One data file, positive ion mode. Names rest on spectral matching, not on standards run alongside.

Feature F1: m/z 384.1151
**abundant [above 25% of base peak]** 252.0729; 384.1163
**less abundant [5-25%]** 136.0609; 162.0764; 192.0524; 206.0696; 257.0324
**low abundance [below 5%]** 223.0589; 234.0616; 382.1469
Level 3: C14H17N5O8 | [M+H]+ | S-N6-succinyladenosine or isomer | O=C(O)CC(Nc1ncnc2c1ncn2C1OC(CO)C(O)C1O)C(=O)O. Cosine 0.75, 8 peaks. RT 1.5 min.
Peaks:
- m/z 162.0764 C6H12NO4+
- m/z 192.0524 C7H6N5O2+ loss of C7H12O6
- m/z 252.0729 C9H10N5O4+ loss of C5H8O4
- m/z 384.1163 precursor

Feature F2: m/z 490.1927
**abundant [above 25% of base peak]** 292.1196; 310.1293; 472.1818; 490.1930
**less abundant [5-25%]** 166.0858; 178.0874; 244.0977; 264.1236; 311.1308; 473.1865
Likely formula C21H31NO12 ([M+H]+, ion C21H32NO12+). RT 1.1 min.
Chance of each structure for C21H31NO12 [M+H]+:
- O=C(O)C(Cc1ccccc1)NCC1(O)OCC(O)C(OC2OC(CO)C(O)C(O)C2O)C1O: 0.30
- O=C(O)C(Cc1ccccc1)NCC1(O)OC(CO)C(OC2OC(CO)C(O)C(O)C2O)C1O (in silico): 0.05
- something else: 0.65
Peaks:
- m/z 166.0858 C9H12NO2+
- m/z 178.0874 C10H12NO2+
- m/z 244.0977 C14H14NO3+
- m/z 264.1236 C14H18NO4+
- m/z 292.1196 C15H18NO5+ loss of C6H14O7
- m/z 310.1293 C15H20NO6+ loss of C6H12O6
- m/z 472.1818 C21H30NO11+ loss of H2O
- m/z 490.1930 precursor

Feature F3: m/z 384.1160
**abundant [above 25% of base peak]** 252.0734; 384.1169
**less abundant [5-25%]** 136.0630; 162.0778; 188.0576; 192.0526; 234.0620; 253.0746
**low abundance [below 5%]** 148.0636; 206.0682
Level 2: S-N6-succinyladenosine | C14H17N5O8 | [M+H]+ | c1nc2c(NC(CC(=O)O)C(=O)O)ncnc2n1C1OC(CO)C(O)C1O. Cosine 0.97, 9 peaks. RT 2.1 min.
Peaks:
- m/z 136.0630 C5H6N5+ protonated adenine
- m/z 162.0778 C7H8N5+
- m/z 188.0576 C8H6N5O+ loss of C6H12O7
- m/z 192.0526 C7H6N5O2+ loss of C7H12O6
- m/z 206.0682 C8H8N5O2+ loss of C6H10O6
- m/z 252.0734 C9H10N5O4+ (piece *n1cnc2c(NC(CC(=O)O)C(=O)O)ncnc21)
- m/z 384.1169 precursor

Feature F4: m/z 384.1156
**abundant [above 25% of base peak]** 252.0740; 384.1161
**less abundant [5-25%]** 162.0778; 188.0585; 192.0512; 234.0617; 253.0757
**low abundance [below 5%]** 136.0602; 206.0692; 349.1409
Tentative: S-N6-succinyladenosine (C14H17N5O8, [M+H]+), C1(n2cnc3c(NC(CC(=O)O)C(=O)O)ncnc32)OC(CO)C(O)C1O, or a close isomer. Class: Purine nucleosides. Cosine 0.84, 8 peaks. RT 1.9 min.
Peaks:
- m/z 136.0602 C4H10NO4+
- m/z 162.0778 C7H8N5+
- m/z 252.0740 C9H10N5O4+ loss of C5H8O4
- m/z 384.1161 precursor

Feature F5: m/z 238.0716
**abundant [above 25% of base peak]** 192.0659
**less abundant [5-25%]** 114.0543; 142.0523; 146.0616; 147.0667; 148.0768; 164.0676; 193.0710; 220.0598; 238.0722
Likely formula C11H11NO5 ([M+H]+, ion C11H12NO5+). RT 2.0 min.
Chance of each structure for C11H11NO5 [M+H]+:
- O=C(O)CC1=C(c2ccoc2)CNC1C(=O)O: 0.16
- something else: 0.84
Peaks:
- m/z 114.0543 C5H8NO2+ loss of C6H4O3
- m/z 146.0616 C9H8NO+ loss of C2H4O4
- m/z 148.0768 C9H10NO+ loss of C2H2O4
- m/z 192.0659 C10H10NO3+ loss of CH2O2
- m/z 220.0598 C11H10NO4+ loss of H2O
- m/z 238.0722 precursor

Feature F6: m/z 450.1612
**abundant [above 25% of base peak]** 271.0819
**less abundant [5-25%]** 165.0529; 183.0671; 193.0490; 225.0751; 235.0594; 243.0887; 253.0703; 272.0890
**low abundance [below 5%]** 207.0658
Likely formula C18H24O12 ([M+NH4]+, ion C18H28NO12+). RT 2.4 min.
Peaks:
- m/z 183.0671 C9H11O4+
- m/z 193.0490 C10H9O4+
- m/z 207.0658 C11H11O4+
- m/z 225.0751 C11H13O5+
- m/z 235.0594 C12H11O5+
- m/z 243.0887 C11H15O6+
- m/z 253.0703 C12H13O6+ loss of C6H15NO6
- m/z 271.0819 C12H15O7+ loss of C6H13NO5
- m/z 272.0890 C12H16O7+•

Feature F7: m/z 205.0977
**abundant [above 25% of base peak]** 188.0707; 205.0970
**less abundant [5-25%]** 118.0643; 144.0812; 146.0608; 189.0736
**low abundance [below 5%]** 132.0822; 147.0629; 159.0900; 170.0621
Tryptophan, C11H12N2O2, [M+H]+, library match (level 2). SMILES NC(Cc1c[nH]c2ccccc12)C(=O)O The isomer O=C(O)CNCc1c[nH]c2ccccc12 fits about as well. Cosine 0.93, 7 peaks. RT 1.7 min.
Peaks:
- m/z 118.0643 C8H8N+ loss of C3H5NO2
- m/z 132.0822 C9H10N+ loss of C2H3NO2
- m/z 144.0812 C10H10N+ loss of CH3NO2
- m/z 146.0608 C9H8NO+ loss of C2H5NO
- m/z 188.0707 C11H10NO2+ loss of NH3
- m/z 205.0970 precursor

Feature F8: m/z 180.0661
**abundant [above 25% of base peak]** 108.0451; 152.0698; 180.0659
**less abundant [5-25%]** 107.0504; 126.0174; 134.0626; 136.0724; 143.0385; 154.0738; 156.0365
Likely formula C9H9NO3 ([M+H]+, ion C9H10NO3+). RT 2.3 min.
Chance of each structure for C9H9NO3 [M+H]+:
- 7-hydroxy-3-methyl-3,4-dihydro-1,4-benzoxazin-2-one, CC1Nc2ccc(O)cc2OC1=O: 0.05
- CC1C(=O)OCc2ccc(C=O)n21: 0.04
- 6-hydroxy-3-methyl-3,4-dihydro-1,4-benzoxazin-2-one, CC1Nc2cc(O)ccc2OC1=O: 0.04
- something else: 0.87
Peaks:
- m/z 107.0504 C7H7O+ loss of C2H3NO2
- m/z 108.0451 C6H6NO+ loss of C3H4O2
- m/z 152.0698 C8H10NO2+ loss of CO
- m/z 180.0659 precursor

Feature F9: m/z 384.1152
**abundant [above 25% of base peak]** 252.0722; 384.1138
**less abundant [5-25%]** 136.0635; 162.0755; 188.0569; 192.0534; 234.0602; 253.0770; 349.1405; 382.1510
Level 3: C14H17N5O8 | [M+H]+ | S-N6-succinyladenosine or isomer | O=C(O)CC(Nc1ncnc2c1ncn2C1OC(CO)C(O)C1O)C(=O)O. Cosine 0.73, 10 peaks. RT 1.5 min.
Peaks:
- m/z 136.0635 C7H8N2O+•
- m/z 384.1138 precursor

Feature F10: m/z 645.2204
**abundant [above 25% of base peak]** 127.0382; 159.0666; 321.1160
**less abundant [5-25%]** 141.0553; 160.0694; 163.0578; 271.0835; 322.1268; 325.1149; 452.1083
Unknown. RT 2.5 min.

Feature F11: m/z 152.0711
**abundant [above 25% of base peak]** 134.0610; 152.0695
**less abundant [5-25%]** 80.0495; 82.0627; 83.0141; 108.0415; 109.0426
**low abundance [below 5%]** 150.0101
Likely formula C8H9NO2 ([M+H]+, ion C8H10NO2+). RT 2.4 min.
Peaks:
- m/z 80.0495 C5H6N+ loss of C3H4O2
- m/z 83.0141 C4H3O2+ loss of C4H7N
- m/z 134.0610 C8H8NO+ loss of H2O
- m/z 152.0695 precursor

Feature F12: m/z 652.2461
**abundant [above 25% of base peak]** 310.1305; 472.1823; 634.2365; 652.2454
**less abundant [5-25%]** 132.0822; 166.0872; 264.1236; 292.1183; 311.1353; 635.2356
Likely formula C27H41NO17 ([M+H]+, ion C27H42NO17+). RT 1.2 min.
Peaks:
- m/z 132.0822 C9H10N+
- m/z 166.0872 C9H12NO2+
- m/z 264.1236 C14H18NO4+
- m/z 292.1183 C15H18NO5+
- m/z 310.1305 C15H20NO6+
- m/z 472.1823 C21H30NO11+ loss of C6H12O6
- m/z 634.2365 C27H40NO16+ loss of H2O
- m/z 652.2454 precursor

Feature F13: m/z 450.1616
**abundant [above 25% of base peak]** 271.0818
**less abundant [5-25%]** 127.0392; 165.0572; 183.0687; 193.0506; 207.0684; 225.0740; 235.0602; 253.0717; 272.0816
Likely formula C18H24O12 ([M+NH4]+, ion C18H28NO12+). RT 2.4 min.
Peaks:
- m/z 127.0392 C6H7O3+
- m/z 165.0572 C12H7N+•
- m/z 193.0506 C10H9O4+
- m/z 207.0684 C14H9NO+•
- m/z 235.0602 C12H11O5+
- m/z 253.0717 C12H13O6+ loss of C6H15NO6
- m/z 271.0818 C12H15O7+ loss of C6H13NO5

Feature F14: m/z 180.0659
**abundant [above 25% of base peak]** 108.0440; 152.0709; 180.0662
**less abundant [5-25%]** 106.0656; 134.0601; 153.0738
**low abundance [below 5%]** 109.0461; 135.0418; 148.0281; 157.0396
Ion formula C9H10NO3+; adduct and structure open. RT 2.5 min.
Chance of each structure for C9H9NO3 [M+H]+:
- CC1C(=O)OCc2ccc(C=O)n21: 0.10
- something else: 0.90
Peaks:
- m/z 106.0656 C7H8N+ loss of C2H2O3
- m/z 108.0440 C6H6NO+ loss of C3H4O2
- m/z 134.0601 C8H8NO+ loss of CH2O2
- m/z 152.0709 C8H10NO2+ loss of CO
- m/z 180.0662 precursor

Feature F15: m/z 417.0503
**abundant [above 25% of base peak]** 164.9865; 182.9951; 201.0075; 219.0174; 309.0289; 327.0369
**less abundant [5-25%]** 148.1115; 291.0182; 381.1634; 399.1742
Not annotated. RT 1.4 min.

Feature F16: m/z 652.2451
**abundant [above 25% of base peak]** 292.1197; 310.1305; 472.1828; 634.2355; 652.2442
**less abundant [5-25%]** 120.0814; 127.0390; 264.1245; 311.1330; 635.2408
Likely formula C27H41NO17 ([M+H]+, ion C27H42NO17+). RT 1.3 min.
Peaks:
- m/z 120.0814 C8H10N+
- m/z 127.0390 C6H7O3+
- m/z 264.1245 C14H18NO4+
- m/z 292.1197 C15H18NO5+
- m/z 310.1305 C15H20NO6+
- m/z 472.1828 C21H30NO11+ loss of C6H12O6
- m/z 634.2355 C27H40NO16+ loss of H2O
- m/z 652.2442 precursor

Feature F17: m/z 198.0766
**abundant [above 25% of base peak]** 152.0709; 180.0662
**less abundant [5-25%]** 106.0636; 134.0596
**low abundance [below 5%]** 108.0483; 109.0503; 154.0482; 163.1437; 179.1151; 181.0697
Ion formula C9H12NO4+; adduct and structure open. This ion alone may not settle the call. RT 2.4 min.
Peaks:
- m/z 109.0503 C3H9O4+ loss of C6H3N
- m/z 134.0596 C8H8NO+ loss of CH2O2 + H2O
- m/z 152.0709 C8H10NO2+ loss of CH2O2
- m/z 180.0662 C9H10NO3+ loss of H2O

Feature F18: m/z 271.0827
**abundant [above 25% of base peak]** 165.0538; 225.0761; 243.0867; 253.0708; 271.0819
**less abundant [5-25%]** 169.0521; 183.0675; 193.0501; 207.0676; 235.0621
Ion formula C12H15O7+; adduct and structure open. RT 2.3 min.
Peaks:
- m/z 165.0538 C9H9O3+ loss of C3H6O4
- m/z 193.0501 C10H9O4+ loss of C2H6O3
- m/z 225.0761 C11H13O5+ loss of CH2O2
- m/z 235.0621 C12H11O5+ loss of 2 H2O
- m/z 243.0867 C11H15O6+ loss of CO
- m/z 253.0708 C12H13O6+ loss of H2O
- m/z 271.0819 precursor

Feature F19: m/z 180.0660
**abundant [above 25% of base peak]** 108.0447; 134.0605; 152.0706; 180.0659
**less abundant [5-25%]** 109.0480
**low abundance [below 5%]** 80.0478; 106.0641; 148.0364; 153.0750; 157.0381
Ion formula C9H10NO3+; adduct and structure open. RT 2.5 min.
Chance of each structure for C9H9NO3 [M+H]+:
- CC1C(=O)OCc2ccc(C=O)n21: 0.10
- something else: 0.90
Peaks:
- m/z 106.0641 C7H8N+ loss of C2H2O3
- m/z 108.0447 C6H6NO+ loss of C3H4O2
- m/z 134.0605 C8H8NO+ loss of CH2O2
- m/z 152.0706 C8H10NO2+ loss of CO
- m/z 180.0659 precursor

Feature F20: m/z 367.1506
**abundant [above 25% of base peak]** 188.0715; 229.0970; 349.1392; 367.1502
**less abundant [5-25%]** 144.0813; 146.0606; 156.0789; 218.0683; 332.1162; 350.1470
Likely formula C17H22N2O7 ([M+H]+, ion C17H23N2O7+). RT 1.6 min.
Peaks:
- m/z 144.0813 C10H10N+
- m/z 146.0606 C9H8NO+
- m/z 188.0715 C11H10NO2+ loss of C6H13NO5
- m/z 229.0970 C13H13N2O2+ loss of C4H10O5
- m/z 332.1162 C17H18NO6+ loss of H2O + NH3
- m/z 349.1392 C17H21N2O6+ loss of H2O
- m/z 350.1470 C17H22N2O6+•

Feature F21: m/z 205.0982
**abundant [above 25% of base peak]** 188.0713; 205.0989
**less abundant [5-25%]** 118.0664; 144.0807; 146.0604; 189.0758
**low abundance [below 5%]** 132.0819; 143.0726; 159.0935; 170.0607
Putatively Tryptophan (C11H12N2O2, [M+H]+): NC(Cc1c[nH]c2ccccc12)C(=O)O The spectrum does not separate it from O=C(O)CNCc1c[nH]c2ccccc12. Belongs to Indoles and derivatives. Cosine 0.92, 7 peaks. RT 1.8 min.
Peaks:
- m/z 118.0664 C8H8N+ loss of C3H5NO2
- m/z 132.0819 C9H10N+ loss of C2H3NO2
- m/z 144.0807 C10H10N+ loss of CH3NO2
- m/z 146.0604 C9H8NO+ loss of C2H5NO
- m/z 170.0607 C11H8NO+ loss of H2O + NH3
- m/z 188.0713 C11H10NO2+ loss of NH3
- m/z 205.0989 precursor

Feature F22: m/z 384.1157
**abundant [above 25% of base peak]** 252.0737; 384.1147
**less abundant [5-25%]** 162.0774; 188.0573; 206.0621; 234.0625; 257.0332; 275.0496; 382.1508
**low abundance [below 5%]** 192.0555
C14H17N5O8, [M+H]+: S-N6-succinyladenosine or an isomer (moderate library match). O=C(O)C(CC(=O)O)Nc1ncnc2c1ncn2C1OC(CO)C(O)C1O. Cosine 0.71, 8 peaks. RT 1.5 min.
Peaks:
- m/z 252.0737 C9H10N5O4+ loss of C5H8O4
- m/z 384.1147 precursor

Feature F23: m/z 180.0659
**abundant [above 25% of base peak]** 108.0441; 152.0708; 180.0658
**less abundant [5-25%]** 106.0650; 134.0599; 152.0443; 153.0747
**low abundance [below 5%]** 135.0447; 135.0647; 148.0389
Ion formula C9H10NO3+; adduct and structure open. RT 2.5 min.
Peaks:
- m/z 106.0650 C7H8N+ loss of C2H2O3
- m/z 108.0441 C6H6NO+ loss of C3H4O2
- m/z 134.0599 C8H8NO+ loss of CH2O2
- m/z 152.0708 C8H10NO2+ loss of CO
- m/z 180.0658 precursor

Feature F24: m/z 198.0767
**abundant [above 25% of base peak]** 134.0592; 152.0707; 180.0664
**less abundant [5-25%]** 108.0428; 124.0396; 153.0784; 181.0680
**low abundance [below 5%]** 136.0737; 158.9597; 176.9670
Likely formula C9H11NO4 ([M+H]+, ion C9H12NO4+). RT 2.4 min.
Chance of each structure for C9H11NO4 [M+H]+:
- 2-[2-formyl-5-(hydroxymethyl)pyrrol-1-yl]propanoic acid, CC(C(=O)O)n1c(C=O)ccc1CO (in silico): 0.07
- alapyridaine, CC(C(=O)[O-])[n+]1cc(O)ccc1CO: 0.04
- something else: 0.89
Peaks:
- m/z 124.0396 C6H6NO2+ loss of C3H6O2
- m/z 134.0592 C8H8NO+ loss of CH2O2 + H2O
- m/z 152.0707 C8H10NO2+ loss of CH2O2
- m/z 180.0664 C9H10NO3+ loss of H2O

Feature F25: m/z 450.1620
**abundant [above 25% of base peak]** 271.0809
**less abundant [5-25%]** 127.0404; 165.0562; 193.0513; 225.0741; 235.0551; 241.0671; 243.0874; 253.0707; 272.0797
Likely formula C18H24O12 ([M+NH4]+, ion C18H28NO12+). RT 2.3 min.
Peaks:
- m/z 127.0404 C6H7O3+
- m/z 165.0562 C9H9O3+
- m/z 193.0513 C10H9O4+
- m/z 243.0874 C11H15O6+
- m/z 253.0707 C12H13O6+ loss of C6H15NO6
- m/z 271.0809 C12H15O7+ loss of C6H13NO5

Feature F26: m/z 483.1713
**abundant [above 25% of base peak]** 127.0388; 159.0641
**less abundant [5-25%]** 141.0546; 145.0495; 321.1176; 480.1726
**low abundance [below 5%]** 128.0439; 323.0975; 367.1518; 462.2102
Formula C19H21F3N8O4 ([M+H]+), rings plus double bonds: 12. No structure assigned. RT 2.3 min.
Peaks:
- m/z 127.0388 C6H7O3+
- m/z 141.0546 C7H9O3+
- m/z 145.0495 C6H9O4+

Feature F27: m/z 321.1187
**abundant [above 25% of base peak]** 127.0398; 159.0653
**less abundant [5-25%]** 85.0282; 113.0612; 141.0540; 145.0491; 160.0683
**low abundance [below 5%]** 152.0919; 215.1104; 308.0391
Likely formula C13H20O9 ([M+H]+, ion C13H21O9+). RT 2.0 min.
Chance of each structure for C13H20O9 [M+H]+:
- COC1=CC(=O)OC(C)C1OC1OC(CO)C(O)C(O)C1O (in silico): 0.16
- something else: 0.84
Peaks:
- m/z 85.0282 C4H5O2+
- m/z 113.0612 C6H9O2+
- m/z 127.0398 C6H7O3+ loss of C7H14O6
- m/z 141.0540 C7H9O3+ loss of C6H12O6
- m/z 145.0491 C6H9O4+ loss of C7H12O5
- m/z 159.0653 C7H11O4+ loss of C6H10O5

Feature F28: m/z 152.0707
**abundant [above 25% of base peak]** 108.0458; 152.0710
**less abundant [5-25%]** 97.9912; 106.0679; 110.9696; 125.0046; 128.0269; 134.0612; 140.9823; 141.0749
Likely formula C8H9NO2 ([M+H]+, ion C8H10NO2+). RT 2.5 min.
Chance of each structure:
- MR93B, CC(O)C(=Cc1cocn1)CO as [M+H-H2O]+: 0.11
- 3,4-dihydro-2H-pyrano[3,2-b]pyridin-2-ol, OC1CCc2ncccc2O1 as [M+H]+: 0.06
- 2-methyl-2,3-dihydrofuro[2,3-c]pyridin-3-ol, CC1Oc2cnccc2C1O as [M+H]+: 0.04
- 2-methyl-2,3-dihydrofuro[3,2-b]pyridin-3-ol, CC1Oc2cccnc2C1O as [M+H]+: 0.03
- something else: 0.76
Peaks:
- m/z 108.0458 C6H6NO+ loss of C2H4O
- m/z 134.0612 C8H8NO+ loss of H2O
- m/z 152.0710 precursor

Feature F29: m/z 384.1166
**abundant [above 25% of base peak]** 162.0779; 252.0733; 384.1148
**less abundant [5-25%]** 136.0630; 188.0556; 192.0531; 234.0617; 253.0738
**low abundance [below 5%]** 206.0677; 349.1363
Putatively S-N6-succinyladenosine (C14H17N5O8, [M+H]+): O=C(O)CC(Nc1ncnc2c1ncn2C1OC(CO)C(O)C1O)C(=O)O. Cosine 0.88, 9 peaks. RT 1.9 min.
Peaks:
- m/z 136.0630 C5H6N5+ protonated adenine
- m/z 162.0779 C7H8N5+
- m/z 188.0556 C7H10NO5+ loss of C7H8N4O3
- m/z 192.0531 C7H6N5O2+ loss of C7H12O6
- m/z 252.0733 C9H10N5O4+ (piece *n1cnc2c(NC(CC(=O)O)C(=O)O)ncnc21)
- m/z 384.1148 precursor

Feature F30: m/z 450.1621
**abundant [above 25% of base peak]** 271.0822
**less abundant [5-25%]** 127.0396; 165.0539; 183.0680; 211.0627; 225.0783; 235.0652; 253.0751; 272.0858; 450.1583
Ion formula C18H28NO12+; adduct and structure open. RT 2.3 min.
Peaks:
- m/z 127.0396 C6H7O3+
- m/z 165.0539 C9H9O3+
- m/z 253.0751 C15H11NO3+•
- m/z 271.0822 C12H15O7+ loss of C6H13NO5
- m/z 450.1583 precursor

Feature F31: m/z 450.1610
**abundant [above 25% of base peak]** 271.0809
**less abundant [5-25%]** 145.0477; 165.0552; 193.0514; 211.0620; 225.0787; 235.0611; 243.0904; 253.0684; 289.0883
Likely formula C18H24O12 ([M+NH4]+, ion C18H28NO12+). RT 2.4 min.
Peaks:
- m/z 165.0552 C9H9O3+
- m/z 193.0514 C10H9O4+
- m/z 211.0620 C10H11O5+
- m/z 225.0787 C14H11NO2+•
- m/z 235.0611 C12H11O5+
- m/z 271.0809 C12H15O7+ loss of C6H13NO5

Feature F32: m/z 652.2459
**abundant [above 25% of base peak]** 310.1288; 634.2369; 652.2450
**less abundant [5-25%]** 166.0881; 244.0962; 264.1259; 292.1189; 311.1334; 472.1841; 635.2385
Likely formula C27H41NO17 ([M+H]+, ion C27H42NO17+). RT 1.3 min.
Peaks:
- m/z 244.0962 C14H14NO3+
- m/z 292.1189 C15H18NO5+
- m/z 310.1288 C15H20NO6+
- m/z 472.1841 C21H30NO11+ loss of C6H12O6
- m/z 634.2369 C27H40NO16+ loss of H2O
- m/z 652.2450 precursor

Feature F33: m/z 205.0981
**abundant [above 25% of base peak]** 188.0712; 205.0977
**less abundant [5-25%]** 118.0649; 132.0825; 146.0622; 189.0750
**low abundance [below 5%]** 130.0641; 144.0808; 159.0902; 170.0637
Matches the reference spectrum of Tryptophan. Formula C11H12N2O2, ion [M+H]+, structure c1(CC(N)C(=O)O)c[nH]c2ccccc12. The spectrum does not separate it from O=C(O)CNCc1c[nH]c2ccccc12. Compound class: Organoheterocyclic compounds / Indoles and derivatives. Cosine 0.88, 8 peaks. RT 1.5 min.
Peaks:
- m/z 118.0649 C8H8N+ loss of C3H5NO2
- m/z 144.0808 C10H10N+ loss of CH3NO2
- m/z 188.0712 C11H10NO2+ loss of NH3
- m/z 205.0977 precursor

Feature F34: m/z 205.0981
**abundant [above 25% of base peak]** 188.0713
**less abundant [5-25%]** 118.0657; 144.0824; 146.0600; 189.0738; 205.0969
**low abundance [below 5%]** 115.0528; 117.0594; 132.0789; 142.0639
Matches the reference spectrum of Tryptophan. Formula C11H12N2O2, ion [M+H]+, structure c12ccccc1c(CC(N)C(=O)O)c[nH]2. Could also be O=C(O)CNCc1c[nH]c2ccccc12. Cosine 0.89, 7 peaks. RT 1.5 min.
Peaks:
- m/z 118.0657 C8H8N+ loss of C3H5NO2
- m/z 146.0600 C9H8NO+ loss of C2H5NO
- m/z 188.0713 C11H10NO2+ loss of NH3
- m/z 205.0969 precursor

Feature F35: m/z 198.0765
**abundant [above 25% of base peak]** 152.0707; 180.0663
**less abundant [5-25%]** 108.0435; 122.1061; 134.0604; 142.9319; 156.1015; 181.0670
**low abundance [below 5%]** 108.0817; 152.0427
Likely formula C9H11NO4 ([M+H]+, ion C9H12NO4+). RT 2.4 min.
Chance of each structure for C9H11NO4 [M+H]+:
- 2-[2-formyl-5-(hydroxymethyl)pyrrol-1-yl]propanoic acid, CC(C(=O)O)n1c(C=O)ccc1CO (in silico): 0.07
- alapyridaine, CC(C(=O)[O-])[n+]1cc(O)ccc1CO: 0.04
- something else: 0.89
Peaks:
- m/z 108.0435 C6H6NO+ loss of C3H6O3
- m/z 108.0817 C7H10N+ loss of C2H2O4
- m/z 134.0604 C8H8NO+ loss of CH2O2 + H2O
- m/z 152.0707 C8H10NO2+ loss of CH2O2
- m/z 180.0663 C9H10NO3+ loss of H2O

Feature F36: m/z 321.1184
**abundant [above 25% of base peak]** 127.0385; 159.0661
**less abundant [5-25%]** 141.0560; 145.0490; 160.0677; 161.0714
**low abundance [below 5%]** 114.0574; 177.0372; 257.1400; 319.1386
Likely formula C13H20O9 ([M+H]+, ion C13H21O9+). RT 2.1 min.
Chance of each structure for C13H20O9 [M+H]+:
- COC1=CC(=O)OC(C)C1OC1OC(CO)C(O)C(O)C1O (in silico): 0.16
- something else: 0.84
Peaks:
- m/z 127.0385 C6H7O3+ loss of C7H14O6
- m/z 141.0560 C7H9O3+ loss of C6H12O6
- m/z 145.0490 C6H9O4+ loss of C7H12O5
- m/z 159.0661 C7H11O4+ loss of C6H10O5

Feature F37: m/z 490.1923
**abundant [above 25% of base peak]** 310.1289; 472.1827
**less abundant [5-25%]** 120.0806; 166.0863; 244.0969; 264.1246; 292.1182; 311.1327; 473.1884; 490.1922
Likely formula C21H31NO12 ([M+H]+, ion C21H32NO12+). RT 1.2 min.
Chance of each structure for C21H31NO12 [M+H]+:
- O=C(O)C(Cc1ccccc1)NCC1(O)OCC(O)C(OC2OC(CO)C(O)C(O)C2O)C1O: 0.30
- O=C(O)C(Cc1ccccc1)NCC1(O)OC(CO)C(OC2OC(CO)C(O)C(O)C2O)C1O (in silico): 0.05
- something else: 0.65
Peaks:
- m/z 120.0806 C8H10N+
- m/z 166.0863 C9H12NO2+
- m/z 244.0969 C14H14NO3+
- m/z 264.1246 C14H18NO4+
- m/z 292.1182 C15H18NO5+ loss of C6H14O7
- m/z 310.1289 C15H20NO6+ loss of C6H12O6
- m/z 472.1827 C21H30NO11+ loss of H2O
- m/z 490.1922 precursor

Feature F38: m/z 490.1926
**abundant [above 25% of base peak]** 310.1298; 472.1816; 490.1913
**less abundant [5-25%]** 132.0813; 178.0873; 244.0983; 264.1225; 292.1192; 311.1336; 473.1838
Likely formula C21H31NO12 ([M+H]+, ion C21H32NO12+). RT 1.1 min.
Chance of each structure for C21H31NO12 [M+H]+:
- O=C(O)C(Cc1ccccc1)NCC1(O)OCC(O)C(OC2OC(CO)C(O)C(O)C2O)C1O: 0.30
- O=C(O)C(Cc1ccccc1)NCC1(O)OC(CO)C(OC2OC(CO)C(O)C(O)C2O)C1O (in silico): 0.05
- something else: 0.65
Peaks:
- m/z 132.0813 C9H10N+
- m/z 178.0873 C10H12NO2+
- m/z 244.0983 C14H14NO3+
- m/z 264.1225 C14H18NO4+
- m/z 292.1192 C15H18NO5+ loss of C6H14O7
- m/z 310.1298 C15H20NO6+ loss of C6H12O6
- m/z 472.1816 C21H30NO11+ loss of H2O
- m/z 490.1913 precursor

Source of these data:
Species: Mus musculus
Acquired on: maXis
Material: liver
Treatment: saline, Streptococcus
Dataset: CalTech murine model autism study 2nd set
